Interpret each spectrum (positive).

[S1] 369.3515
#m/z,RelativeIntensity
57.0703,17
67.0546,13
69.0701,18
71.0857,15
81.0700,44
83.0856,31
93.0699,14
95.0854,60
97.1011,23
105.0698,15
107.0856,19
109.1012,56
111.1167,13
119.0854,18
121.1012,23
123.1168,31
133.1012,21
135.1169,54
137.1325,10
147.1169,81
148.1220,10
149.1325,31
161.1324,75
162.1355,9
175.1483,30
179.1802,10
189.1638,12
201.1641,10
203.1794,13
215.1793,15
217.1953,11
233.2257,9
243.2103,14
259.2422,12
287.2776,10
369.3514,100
Composition C27H45+; not identified further. It comes off at 0.0 min.
Peak formulas, by exact mass: m/z 57.0703 C4H9+; m/z 67.0546 C5H7+; m/z 69.0701 C5H9+; m/z 71.0857 C5H11+; m/z 81.0700 C6H9+; m/z 83.0856 C6H11+; m/z 93.0699 C7H9+; m/z 95.0854 C7H11+; m/z 97.1011 C7H13+; m/z 105.0698 C8H9+; m/z 107.0856 C8H11+; m/z 109.1012 C8H13+; m/z 111.1167 C8H15+; m/z 119.0854 C9H11+; m/z 121.1012 C9H13+; m/z 123.1168 C9H15+; m/z 133.1012 C10H13+; m/z 135.1169 C10H15+; m/z 137.1325 C10H17+; m/z 147.1169 C11H15+; m/z 149.1325 C11H17+; m/z 161.1324 C12H17+; m/z 175.1483 C13H19+ (loss of C14H26); m/z 179.1802 C13H23+ (loss of C14H22); m/z 189.1638 C14H21+ (loss of C13H24); m/z 201.1641 C15H21+ (loss of C12H24); m/z 203.1794 C15H23+ (loss of C12H22); m/z 215.1793 C16H23+ (loss of C11H22); m/z 217.1953 C16H25+ (loss of C11H20); m/z 233.2257 C17H29+ (loss of C10H16); m/z 243.2103 C18H27+ (loss of C9H18); m/z 259.2422 C19H31+ (loss of C8H14); m/z 369.3514 C27H45+ (precursor)

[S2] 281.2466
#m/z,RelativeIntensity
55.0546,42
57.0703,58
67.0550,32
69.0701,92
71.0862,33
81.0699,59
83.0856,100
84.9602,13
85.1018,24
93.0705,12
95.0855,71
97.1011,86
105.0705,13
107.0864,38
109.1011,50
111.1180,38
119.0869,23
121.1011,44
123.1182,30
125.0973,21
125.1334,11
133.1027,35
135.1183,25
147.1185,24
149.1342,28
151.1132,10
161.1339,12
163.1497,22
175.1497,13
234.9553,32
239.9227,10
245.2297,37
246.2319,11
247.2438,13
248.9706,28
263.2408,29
Composition C18H33O2+; not identified further. Likely class: Fatty Acyls. It comes off at 0.3 min.
Peak formulas, by exact mass: m/z 55.0546 C4H7+; m/z 57.0703 C4H9+; m/z 67.0550 C5H7+; m/z 69.0701 C5H9+; m/z 71.0862 C5H11+; m/z 81.0699 C6H9+; m/z 83.0856 C6H11+ (loss of C12H22O2); m/z 85.1018 C6H13+ (loss of C12H20O2); m/z 93.0705 C7H9+ (loss of C11H24O2); m/z 95.0855 C7H11+ (loss of C11H22O2); m/z 97.1011 C7H13+ (loss of C11H20O2); m/z 105.0705 C8H9+ (loss of C10H24O2); m/z 107.0864 C8H11+ (loss of C10H22O2); m/z 109.1011 C8H13+ (loss of C10H20O2); m/z 111.1180 C8H15+ (loss of C10H18O2); m/z 119.0869 C9H11+ (loss of C9H22O2); m/z 121.1011 C9H13+ (loss of C9H20O2); m/z 123.1182 C9H15+ (loss of C9H18O2); m/z 125.0973 C8H13O+ (loss of C10H20O); m/z 125.1334 C9H17+ (loss of C9H16O2); m/z 133.1027 C10H13+ (loss of C8H20O2); m/z 135.1183 C10H15+ (loss of C8H18O2); m/z 151.1132 C10H15O+ (loss of C8H18O); m/z 163.1497 C12H19+ (loss of C6H14O2)

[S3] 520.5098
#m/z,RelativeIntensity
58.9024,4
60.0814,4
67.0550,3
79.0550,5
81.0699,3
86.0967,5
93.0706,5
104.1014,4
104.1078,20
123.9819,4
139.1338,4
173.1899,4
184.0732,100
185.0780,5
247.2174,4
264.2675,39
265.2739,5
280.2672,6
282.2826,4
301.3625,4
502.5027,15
Head-group and chain ions give ceramide: Cer 18:1;O2/16:0, C34H67NO3, [M+H-H2O]+. Double-bond positions are not determined. It comes off at 0.6 min.
Peak formulas, by exact mass: m/z 79.0550 C6H7+; m/z 93.0706 C7H9+; m/z 173.1899 C11H25O+; m/z 264.2675 C18H34N+; m/z 502.5027 C34H64NO+ (loss of H2O)

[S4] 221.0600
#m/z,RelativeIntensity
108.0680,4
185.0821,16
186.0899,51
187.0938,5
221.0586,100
C10H10ClN4+; most likely C10H9ClN4 as [M+H]+. No structure assigned. It comes off at 0.7 min.
Peak formulas, by exact mass: m/z 185.0821 C10H9N4+ (loss of HCl); m/z 221.0586 C10H10ClN4+ (precursor)
Structure candidates for C10H9ClN4 [M+H]+, most likely first: 4-N-(5-chloropyrimidin-2-yl)benzene-1,4-diamine, Nc1ccc(Nc2ncc(Cl)cn2)cc1 27%; Nc1ccc(Nc2nccc(Cl)n2)cc1 (in silico) 12%; 4-N-(6-chloropyridazin-3-yl)benzene-1,4-diamine, Nc1ccc(Nc2ccc(Cl)nn2)cc1 3%; other 58%

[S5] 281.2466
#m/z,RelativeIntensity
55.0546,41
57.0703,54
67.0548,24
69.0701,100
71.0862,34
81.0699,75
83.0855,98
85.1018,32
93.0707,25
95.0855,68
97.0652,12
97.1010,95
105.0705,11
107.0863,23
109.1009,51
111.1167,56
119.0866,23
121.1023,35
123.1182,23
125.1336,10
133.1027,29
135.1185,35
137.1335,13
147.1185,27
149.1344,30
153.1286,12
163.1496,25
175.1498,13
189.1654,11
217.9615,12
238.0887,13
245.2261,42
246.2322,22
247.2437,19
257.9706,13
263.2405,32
Composition C18H33O2+; not identified further. It comes off at 0.7 min.
Peak formulas, by exact mass: m/z 55.0546 C4H7+; m/z 57.0703 C4H9+; m/z 67.0548 C5H7+; m/z 69.0701 C5H9+; m/z 71.0862 C5H11+; m/z 81.0699 C6H9+; m/z 83.0855 C6H11+ (loss of C12H22O2); m/z 85.1018 C6H13+ (loss of C12H20O2); m/z 93.0707 C7H9+ (loss of C11H24O2); m/z 95.0855 C7H11+ (loss of C11H22O2); m/z 97.0652 C6H9O+ (loss of C12H24O); m/z 97.1010 C7H13+ (loss of C11H20O2); m/z 105.0705 C8H9+ (loss of C10H24O2); m/z 107.0863 C8H11+ (loss of C10H22O2); m/z 109.1009 C8H13+ (loss of C10H20O2); m/z 111.1167 C8H15+ (loss of C10H18O2); m/z 119.0866 C9H11+ (loss of C9H22O2); m/z 121.1023 C9H13+ (loss of C9H20O2); m/z 123.1182 C9H15+ (loss of C9H18O2); m/z 125.1336 C9H17+ (loss of C9H16O2); m/z 133.1027 C10H13+ (loss of C8H20O2); m/z 137.1335 C10H17+ (loss of C8H16O2); m/z 153.1286 C10H17O+ (loss of C8H16O); m/z 163.1496 C12H19+ (loss of C6H14O2); m/z 245.2261 C18H29+ (loss of 2 H2O)

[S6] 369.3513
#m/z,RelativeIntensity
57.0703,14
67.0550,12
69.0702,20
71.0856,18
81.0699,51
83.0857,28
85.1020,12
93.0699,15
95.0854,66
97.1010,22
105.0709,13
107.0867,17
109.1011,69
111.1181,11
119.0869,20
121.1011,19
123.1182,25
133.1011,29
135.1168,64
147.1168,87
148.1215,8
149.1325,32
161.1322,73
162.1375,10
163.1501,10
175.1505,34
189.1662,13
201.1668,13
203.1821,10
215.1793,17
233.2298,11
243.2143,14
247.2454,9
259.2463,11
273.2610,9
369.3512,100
Composition C27H45+; not identified further. It comes off at 0.7 min.
Peak formulas, by exact mass: m/z 57.0703 C4H9+; m/z 67.0550 C5H7+; m/z 69.0702 C5H9+; m/z 71.0856 C5H11+; m/z 81.0699 C6H9+; m/z 83.0857 C6H11+; m/z 85.1020 C6H13+; m/z 93.0699 C7H9+; m/z 95.0854 C7H11+; m/z 97.1010 C7H13+; m/z 105.0709 C8H9+; m/z 107.0867 C8H11+; m/z 109.1011 C8H13+; m/z 111.1181 C8H15+; m/z 119.0869 C9H11+; m/z 121.1011 C9H13+; m/z 123.1182 C9H15+; m/z 133.1011 C10H13+; m/z 135.1168 C10H15+; m/z 147.1168 C11H15+; m/z 149.1325 C11H17+; m/z 161.1322 C12H17+; m/z 215.1793 C16H23+ (loss of C11H22); m/z 369.3512 C27H45+ (precursor)

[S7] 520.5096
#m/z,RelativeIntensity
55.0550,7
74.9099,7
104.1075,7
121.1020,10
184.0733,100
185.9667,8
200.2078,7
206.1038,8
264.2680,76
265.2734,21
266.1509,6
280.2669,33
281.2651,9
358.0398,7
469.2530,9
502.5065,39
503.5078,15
Cer 18:1;O2/16:0, C34H67NO3, [M+H-H2O]+; ceramide by its class-specific fragments. Double-bond positions are not determined. It comes off at 0.9 min.
Peak formulas, by exact mass: m/z 55.0550 C4H7+; m/z 121.1020 C9H13+; m/z 264.2680 C18H34N+

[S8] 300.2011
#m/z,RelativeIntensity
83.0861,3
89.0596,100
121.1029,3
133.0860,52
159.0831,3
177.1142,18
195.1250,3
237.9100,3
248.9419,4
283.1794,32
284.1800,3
[M+NH4]+ of C12H26O7: Hexaethylene glycol, OCCOCCOCCOCCOCCOCCO. It comes off at 1.5 min.
Peak formulas, by exact mass: m/z 89.0596 C4H9O2+ (*CCOCCO); m/z 133.0860 C6H13O3+ (*CCOCCOCCO)
Structure candidates for C12H26O7 [M+NH4]+, most likely first: Hexaethylene glycol, OCCOCCOCCOCCOCCOCCO 93%; other 7%

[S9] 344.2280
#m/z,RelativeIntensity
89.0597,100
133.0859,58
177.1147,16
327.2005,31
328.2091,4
[M+NH4]+ of C14H30O8: heptaethylene glycol, OCCOCCOCCOCCOCCOCCOCCO. It comes off at 1.8 min.
Peak formulas, by exact mass: m/z 89.0597 C4H9O2+ (*CCOCCO); m/z 133.0859 C6H13O3+ (*CCOCCOCCO); m/z 327.2005 C14H31O8+ (loss of NH3)
Structure candidates for C14H30O8 [M+NH4]+, most likely first: heptaethylene glycol, OCCOCCOCCOCCOCCOCCOCCO 96%; other 4%

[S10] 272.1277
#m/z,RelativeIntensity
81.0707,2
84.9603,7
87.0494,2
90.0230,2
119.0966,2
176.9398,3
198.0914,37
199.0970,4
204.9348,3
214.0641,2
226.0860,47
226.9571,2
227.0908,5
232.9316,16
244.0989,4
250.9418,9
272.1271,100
Unassigned. It comes off at 1.8 min.

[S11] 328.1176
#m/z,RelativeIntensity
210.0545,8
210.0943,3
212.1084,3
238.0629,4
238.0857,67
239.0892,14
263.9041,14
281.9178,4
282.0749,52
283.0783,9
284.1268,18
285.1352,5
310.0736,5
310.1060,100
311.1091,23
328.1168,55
C18H18NO5+; most likely C18H17NO5 as [M+H]+. No structure assigned. It comes off at 1.8 min.
Peak formulas, by exact mass: m/z 210.0545 C13H8NO2+ (loss of C5H10O3); m/z 238.0857 C15H12NO2+ (loss of C3H6O3); m/z 282.0749 C16H12NO4+ (loss of C2H6O); m/z 284.1268 C17H18NO3+ (loss of CO2); m/z 310.1060 C18H16NO4+ (loss of H2O); m/z 328.1168 C18H18NO5+ (precursor)

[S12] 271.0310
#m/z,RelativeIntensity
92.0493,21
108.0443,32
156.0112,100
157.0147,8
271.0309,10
Putatively sulfamethizole (C9H10N4O2S2, [M+H]+): Cc1nnc(NS(=O)(=O)c2ccc(N)cc2)s1 A positional isomer or stereoisomer could give the same spectrum. It comes off at 1.9 min.
Peak formulas, by exact mass: m/z 92.0493 C6H6N+ (*c1ccc(N)cc1); m/z 108.0443 C6H6NO+ (loss of C3H5N3OS2); m/z 156.0112 C6H6NO2S+ (*S(=O)(=O)c1ccc(N)cc1); m/z 271.0309 C9H11N4O2S2+ (precursor)

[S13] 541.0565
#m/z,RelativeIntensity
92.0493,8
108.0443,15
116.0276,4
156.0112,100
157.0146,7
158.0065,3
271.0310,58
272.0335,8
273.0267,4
No confident match or formula. It comes off at 1.9 min.

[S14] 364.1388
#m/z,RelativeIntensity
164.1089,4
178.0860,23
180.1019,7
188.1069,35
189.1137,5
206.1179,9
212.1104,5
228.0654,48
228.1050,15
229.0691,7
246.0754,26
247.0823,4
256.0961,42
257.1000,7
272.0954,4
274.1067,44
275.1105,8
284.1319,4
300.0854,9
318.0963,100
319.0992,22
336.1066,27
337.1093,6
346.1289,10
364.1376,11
C18H22NO7+; most likely C18H21NO7 as [M+H]+. No structure assigned. It comes off at 2.0 min.
Peak formulas, by exact mass: m/z 178.0860 C10H12NO2+ (loss of C8H10O5); m/z 180.1019 C10H14NO2+ (loss of C8H8O5); m/z 188.1069 C12H14NO+ (loss of C6H8O6); m/z 189.1137 C9H17O4+ (loss of C9H5NO3); m/z 206.1179 C12H16NO2+ (loss of C6H6O5); m/z 228.0654 C13H10NO3+ (loss of C5H12O4); m/z 246.0754 C13H12NO4+ (loss of C5H10O3); m/z 256.0961 C15H14NO3+ (loss of C3H8O4); m/z 274.1067 C15H16NO4+ (loss of C3H6O3); m/z 300.0854 C16H14NO5+ (loss of C2H8O2); m/z 318.0963 C16H16NO6+ (loss of C2H6O); m/z 336.1066 C16H18NO7+ (loss of C2H4); m/z 346.1289 C18H20NO6+ (loss of H2O); m/z 364.1376 C18H22NO7+ (precursor)

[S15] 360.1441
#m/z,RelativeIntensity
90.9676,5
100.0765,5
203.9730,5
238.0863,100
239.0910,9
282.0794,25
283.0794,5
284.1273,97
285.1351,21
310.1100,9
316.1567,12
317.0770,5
C19H22NO6+; most likely C19H21NO6 as [M+H]+. No structure assigned. It comes off at 2.0 min.
Peak formulas, by exact mass: m/z 100.0765 C5H10NO+; m/z 238.0863 C15H12NO2+ (loss of C4H10O4); m/z 284.1273 C17H18NO3+ (loss of C2H4O3); m/z 310.1100 C18H16NO4+ (loss of CH6O2); m/z 316.1567 C18H22NO4+ (loss of CO2)

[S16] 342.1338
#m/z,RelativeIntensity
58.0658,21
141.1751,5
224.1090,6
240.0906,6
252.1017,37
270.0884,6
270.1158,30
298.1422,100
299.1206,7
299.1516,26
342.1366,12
Composition C19H20NO5+; not identified further. Another ion of the same compound would help confirm this. It comes off at 2.1 min.
Peak formulas, by exact mass: m/z 58.0658 C3H8N+; m/z 224.1090 C15H14NO+ (loss of C4H6O4); m/z 252.1017 C16H14NO2+ (loss of C3H6O3); m/z 298.1422 C18H20NO3+ (loss of CO2); m/z 342.1366 C19H20NO5+ (precursor)

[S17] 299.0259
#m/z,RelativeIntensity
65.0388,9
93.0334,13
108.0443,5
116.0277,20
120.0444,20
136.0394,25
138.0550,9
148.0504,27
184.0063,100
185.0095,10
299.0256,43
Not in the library, but it fragments like sulfamethizole (Cc1nnc(NS(=O)(=O)c2ccc(N)cc2)s1) offset by +27.9949 = +CO. 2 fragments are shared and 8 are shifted. That gives C10H10N4O3S2 ([M+H]+). The scaffold is a hypothesis. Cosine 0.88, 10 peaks. It comes off at 2.1 min.
Peak formulas, by exact mass: m/z 65.0388 C5H5+; m/z 93.0334 C6H5O+; m/z 108.0443 C6H6NO+ (loss of C4H5N3O2S2); m/z 116.0277 C3H6N3S+ (loss of C7H5NO3S); m/z 120.0444 C7H6NO+ (loss of C3H5N3O2S2); m/z 136.0394 C7H6NO2+ (loss of C3H5N3OS2); m/z 138.0550 C7H8NO2+ (loss of C3H3N3OS2); m/z 148.0504 C7H6N3O+ (loss of C3H5NO2S2); m/z 184.0063 C7H6NO3S+ (loss of C3H5N3S); m/z 299.0256 C10H11N4O3S2+ (precursor)

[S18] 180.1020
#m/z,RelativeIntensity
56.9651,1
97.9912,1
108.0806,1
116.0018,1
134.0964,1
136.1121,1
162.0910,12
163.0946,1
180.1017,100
C10H14NO2+; most likely C10H13NO2 as [M+H]+. No structure assigned. It comes off at 2.2 min.
Peak formulas, by exact mass: m/z 108.0806 C7H10N+ (loss of C3H4O2); m/z 134.0964 C9H12N+ (loss of CH2O2); m/z 136.1121 C9H14N+ (loss of CO2); m/z 162.0910 C10H12NO+ (loss of H2O); m/z 180.1017 C10H14NO2+ (precursor)

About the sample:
Instrument: Q Exactive
Preparation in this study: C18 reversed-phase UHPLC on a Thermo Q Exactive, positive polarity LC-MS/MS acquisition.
Run type: standard
Method: C18 RP-UHPLC, positive mode, Q Exactive
Project: ONR HumanStudy
